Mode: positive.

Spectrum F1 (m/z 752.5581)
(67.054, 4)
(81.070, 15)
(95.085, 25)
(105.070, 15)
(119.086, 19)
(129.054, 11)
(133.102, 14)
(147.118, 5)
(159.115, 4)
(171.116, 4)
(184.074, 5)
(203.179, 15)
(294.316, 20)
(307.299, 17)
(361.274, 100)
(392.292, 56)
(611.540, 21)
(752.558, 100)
Composition C43H79NO7P+; not identified further. Likely class: Glycerophospholipids. Elutes at 1257 s.
Peak formulas, by exact mass: 81.070 C6H9+; 95.085 C7H11+; 105.070 C8H9+; 119.086 C9H11+; 129.054 C6H9O3+; 133.102 C10H13+; 171.116 C13H15+; 203.179 C15H23+; 294.316 C20H40N+; 307.299 C21H39O+; 361.274 C23H37O3+; 611.540 C41H71O3+; 752.558 precursor

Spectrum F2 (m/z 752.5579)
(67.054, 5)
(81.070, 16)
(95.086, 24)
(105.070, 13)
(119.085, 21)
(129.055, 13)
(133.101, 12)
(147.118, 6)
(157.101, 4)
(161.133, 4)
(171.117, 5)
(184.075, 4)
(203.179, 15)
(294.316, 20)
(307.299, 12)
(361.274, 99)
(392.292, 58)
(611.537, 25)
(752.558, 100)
C43H79NO7P+; most likely C43H78NO7P as [M+H]+. No structure assigned. Likely class: Glycerophospholipids. Elutes at 1258 s.
Peak formulas, by exact mass: 67.054 C5H7+; 81.070 C6H9+; 95.086 C7H11+; 105.070 C8H9+; 119.085 C9H11+; 129.055 C6H9O3+; 133.101 C10H13+; 157.101 C12H13+; 161.133 C12H17+; 171.117 C13H15+; 203.179 C15H23+; 294.316 C20H40N+; 307.299 C21H39O+; 361.274 C23H37O3+; 611.537 C41H71O3+; 752.558 precursor

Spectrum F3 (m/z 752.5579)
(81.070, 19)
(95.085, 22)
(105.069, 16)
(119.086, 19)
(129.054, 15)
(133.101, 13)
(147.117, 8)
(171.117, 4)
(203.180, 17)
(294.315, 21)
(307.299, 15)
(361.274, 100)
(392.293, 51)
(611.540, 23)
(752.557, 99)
C43H79NO7P+; most likely C43H78NO7P as [M+H]+. No structure assigned. Likely class: Glycerophospholipids. Elutes at 1260 s.
Peak formulas, by exact mass: 81.070 C6H9+; 95.085 C7H11+; 105.069 C8H9+; 119.086 C9H11+; 129.054 C6H9O3+; 133.101 C10H13+; 147.117 C11H15+; 171.117 C13H15+; 203.180 C15H23+; 294.315 C20H40N+; 307.299 C21H39O+; 361.274 C23H37O3+; 611.540 C41H71O3+; 752.557 precursor

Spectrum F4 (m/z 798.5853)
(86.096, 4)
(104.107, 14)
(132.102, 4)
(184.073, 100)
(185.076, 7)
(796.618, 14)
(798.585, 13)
Unassigned. Elutes at 1263 s.

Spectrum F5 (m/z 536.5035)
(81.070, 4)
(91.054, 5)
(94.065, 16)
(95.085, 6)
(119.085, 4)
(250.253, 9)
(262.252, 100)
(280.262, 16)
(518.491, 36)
C34H66NO3+; most likely C34H65NO3 as [M+H]+. No structure assigned. Elutes at 1278 s.
Peak formulas, by exact mass: 81.070 C6H9+; 91.054 C7H7+; 94.065 C6H8N+; 95.085 C7H11+; 250.253 C17H32N+; 262.252 C18H32N+; 280.262 C18H34NO+; 518.491 C34H64NO2+ loss of H2O

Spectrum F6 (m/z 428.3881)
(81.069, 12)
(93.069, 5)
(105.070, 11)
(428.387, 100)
Composition C29H50NO+; not identified further. Elutes at 1282 s.
Peak formulas, by exact mass: 81.069 C6H9+; 93.069 C7H9+; 105.070 C8H9+; 428.387 precursor

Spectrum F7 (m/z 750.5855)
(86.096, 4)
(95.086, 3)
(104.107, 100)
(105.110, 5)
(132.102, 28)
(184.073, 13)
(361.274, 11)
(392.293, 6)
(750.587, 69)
Composition C44H80NO8+; not identified further. Likely class: Glycerolipids. Elutes at 1313 s.
Peak formulas, by exact mass: 86.096 C5H12N+; 104.107 C5H14NO+; 132.102 C6H14NO2+; 361.274 C23H37O3+; 392.293 C27H38NO+; 750.587 precursor

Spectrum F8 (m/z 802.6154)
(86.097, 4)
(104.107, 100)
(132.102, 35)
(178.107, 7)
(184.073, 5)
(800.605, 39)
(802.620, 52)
C48H84NO8+; most likely C48H83NO8 as [M+H]+. No structure assigned. Likely class: Glycerolipids. Elutes at 1345 s.
Peak formulas, by exact mass: 86.097 C5H12N+; 104.107 C5H14NO+; 132.102 C6H14NO2+; 178.107 C7H16NO4+; 802.620 precursor

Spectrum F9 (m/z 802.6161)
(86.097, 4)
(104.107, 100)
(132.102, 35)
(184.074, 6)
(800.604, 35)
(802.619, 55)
C48H84NO8+; most likely C48H83NO8 as [M+H]+. No structure assigned. Likely class: Glycerolipids. Elutes at 1348 s.
Peak formulas, by exact mass: 86.097 C5H12N+; 104.107 C5H14NO+; 132.102 C6H14NO2+; 802.619 precursor

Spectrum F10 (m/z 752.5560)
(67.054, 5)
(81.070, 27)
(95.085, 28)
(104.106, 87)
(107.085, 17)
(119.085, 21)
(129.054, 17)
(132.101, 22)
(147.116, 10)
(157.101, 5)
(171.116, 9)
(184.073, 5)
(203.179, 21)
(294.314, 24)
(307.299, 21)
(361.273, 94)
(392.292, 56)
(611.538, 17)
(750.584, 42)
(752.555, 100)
Composition C43H79NO7P+; not identified further. Likely class: Glycerophospholipids. Elutes at 1356 s.
Peak formulas, by exact mass: 67.054 C5H7+; 81.070 C6H9+; 95.085 C7H11+; 104.106 C5H14NO+; 107.085 C8H11+; 119.085 C9H11+; 129.054 C6H9O3+; 132.101 C6H14NO2+; 147.116 C11H15+; 157.101 C12H13+; 171.116 C13H15+; 203.179 C15H23+; 294.314 C20H40N+; 307.299 C21H39O+; 361.273 C23H37O3+; 611.538 C41H71O3+; 752.555 precursor

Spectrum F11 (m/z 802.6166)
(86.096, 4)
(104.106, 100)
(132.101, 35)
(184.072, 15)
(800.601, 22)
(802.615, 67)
C48H84NO8+; most likely C48H83NO8 as [M+H]+. No structure assigned. Likely class: Glycerolipids. Elutes at 1361 s.
Peak formulas, by exact mass: 86.096 C5H12N+; 104.106 C5H14NO+; 132.101 C6H14NO2+; 802.615 precursor

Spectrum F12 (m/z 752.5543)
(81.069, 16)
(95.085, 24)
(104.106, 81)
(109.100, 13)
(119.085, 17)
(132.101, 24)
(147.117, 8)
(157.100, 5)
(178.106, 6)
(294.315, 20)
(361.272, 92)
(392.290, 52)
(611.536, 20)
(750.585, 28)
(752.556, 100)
C43H79NO7P+; most likely C43H78NO7P as [M+H]+. No structure assigned. Likely class: Glycerophospholipids. Elutes at 1361 s.
Peak formulas, by exact mass: 81.069 C6H9+; 95.085 C7H11+; 104.106 C5H14NO+; 109.100 C8H13+; 119.085 C9H11+; 132.101 C6H14NO2+; 147.117 C11H15+; 157.100 C12H13+; 178.106 C7H16NO4+; 294.315 C20H40N+; 361.272 C23H37O3+; 392.290 C20H43NO4P+; 611.536 C41H71O3+; 752.556 precursor

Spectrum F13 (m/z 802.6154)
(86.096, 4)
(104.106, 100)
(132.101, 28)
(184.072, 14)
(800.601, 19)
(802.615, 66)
C48H84NO8+; most likely C48H83NO8 as [M+H]+. No structure assigned. Likely class: Glycerolipids. Elutes at 1362 s.
Peak formulas, by exact mass: 86.096 C5H12N+; 104.106 C5H14NO+; 132.101 C6H14NO2+; 802.615 precursor

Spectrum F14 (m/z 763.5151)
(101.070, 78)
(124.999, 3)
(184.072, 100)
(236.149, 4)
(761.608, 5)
No confident match or formula. Elutes at 1362 s.

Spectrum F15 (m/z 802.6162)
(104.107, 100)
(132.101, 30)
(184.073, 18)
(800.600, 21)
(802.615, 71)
C48H84NO8+; most likely C48H83NO8 as [M+H]+. No structure assigned. Likely class: Glycerolipids. Elutes at 1363 s.
Peak formulas, by exact mass: 104.107 C5H14NO+; 132.101 C6H14NO2+; 802.615 precursor

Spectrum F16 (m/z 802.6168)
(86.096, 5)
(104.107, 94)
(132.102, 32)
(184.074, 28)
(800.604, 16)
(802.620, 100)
C48H84NO8+; most likely C48H83NO8 as [M+H]+. No structure assigned. Likely class: Glycerolipids. Elutes at 1376 s.
Peak formulas, by exact mass: 86.096 C5H12N+; 104.107 C5H14NO+; 132.102 C6H14NO2+; 802.620 precursor

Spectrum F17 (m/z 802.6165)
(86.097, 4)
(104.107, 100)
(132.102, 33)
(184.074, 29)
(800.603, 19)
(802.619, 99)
C48H84NO8+; most likely C48H83NO8 as [M+H]+. No structure assigned. Likely class: Glycerolipids. Elutes at 1377 s.
Peak formulas, by exact mass: 104.107 C5H14NO+; 132.102 C6H14NO2+; 802.619 precursor

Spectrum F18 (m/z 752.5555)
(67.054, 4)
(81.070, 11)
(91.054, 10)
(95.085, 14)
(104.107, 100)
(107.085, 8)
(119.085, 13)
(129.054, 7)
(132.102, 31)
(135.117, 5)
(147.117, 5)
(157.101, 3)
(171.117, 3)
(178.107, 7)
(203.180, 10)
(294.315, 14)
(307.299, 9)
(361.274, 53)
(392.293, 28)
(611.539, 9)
[M+H]+ of PE O-38:5, C43H78NO7P. Elutes at 1391 s.
Peak formulas, by exact mass: 81.070 C6H9+; 91.054 C7H7+; 95.085 C7H11+; 104.107 C5H14NO+; 107.085 C8H11+; 119.085 C9H11+; 129.054 C6H9O3+; 132.102 C6H14NO2+; 135.117 C10H15+; 147.117 C11H15+; 178.107 C7H16NO4+; 203.180 C15H23+; 294.315 C20H40N+; 307.299 C21H39O+; 361.274 C23H37O3+; 611.539 C41H71O3+

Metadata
Sample origin: Orbicella faveolata
Mass spectrometer: impact II
Preparation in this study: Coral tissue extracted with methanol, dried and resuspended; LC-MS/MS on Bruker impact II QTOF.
Material: coral tissue extract
Time: Fall
Data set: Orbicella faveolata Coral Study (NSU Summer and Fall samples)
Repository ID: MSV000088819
